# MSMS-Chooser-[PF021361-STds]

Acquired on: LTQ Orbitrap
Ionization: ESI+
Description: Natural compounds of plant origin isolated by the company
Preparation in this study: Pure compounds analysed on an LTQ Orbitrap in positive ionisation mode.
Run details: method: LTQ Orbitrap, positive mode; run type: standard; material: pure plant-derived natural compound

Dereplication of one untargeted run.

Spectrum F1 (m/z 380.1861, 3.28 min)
strong (>30%): 380.1873 [C23H26NO4+ precursor] 362.1754 [C23H24NO3+ (loss of H2O)] 246.1128 [C14H16NO3+ (loss of C9H10O)] 84.0449 [C4H6NO+]
medium (5-30%): 360.1574 346.1436 [C22H20NO3+ (loss of CH6O)] 297.1486 [C19H21O3+ (loss of C4H5NO)] 295.0977 [C18H15O4+ (loss of C5H11N)] 214.0859 [C13H12NO2+ (loss of C10H14O2)] 159.0807 [C11H11O+] 151.0759 [C9H11O2+]
weak (<5%): 266.1308 216.1024 [C13H14NO2+ (loss of C10H12O2)] 70.0659 [C4H8N+]
Assignment: C23H26NO4+; most likely C23H25NO4 as [M+H]+. No structure assigned. (p = 0.97)

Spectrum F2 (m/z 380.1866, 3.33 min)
strong (>30%): 380.1871 [C23H26NO4+ precursor] 362.1755 [C23H24NO3+ (loss of H2O)] 84.0450 [C4H6NO+]
medium (5-30%): 360.1592 347.1534 346.1459 [C22H20NO3+ (loss of CH6O)] 297.1493 [C19H21O3+ (loss of C4H5NO)] 295.0971 [C18H15O4+ (loss of C5H11N)] 246.1125 [C14H16NO3+ (loss of C9H10O)] 159.0812 [C11H11O+] 70.0658 [C4H8N+]
weak (<5%): 330.1512 [C22H20NO2+ (loss of CH6O2)] 269.1189 [C17H17O3+ (loss of C6H9NO)] 92.0121
Assignment: C23H26NO4+; most likely C23H25NO4 as [M+H]+. No structure assigned. (p = 0.98)

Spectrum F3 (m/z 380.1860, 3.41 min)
strong (>30%): 362.1750 [C23H24NO3+ (loss of H2O)] 351.1226 70.0658 [C4H8N+]
medium (5-30%): 380.1869 [C23H26NO4+ precursor] 363.1218 360.1607 352.1537 [C21H22NO4+ (loss of C2H4)] 347.1506 346.1441 [C22H20NO3+ (loss of CH6O)] 344.1260 323.1288 [C20H19O4+ (loss of C3H7N)] 311.0921 114.0551 [C5H8NO2+]
weak (<5%): 305.1164
Assignment: C23H26NO4+; most likely C23H25NO4 as [M+H]+. No structure assigned. Likely class: Phenanthrenes and derivatives. (p = 0.93)
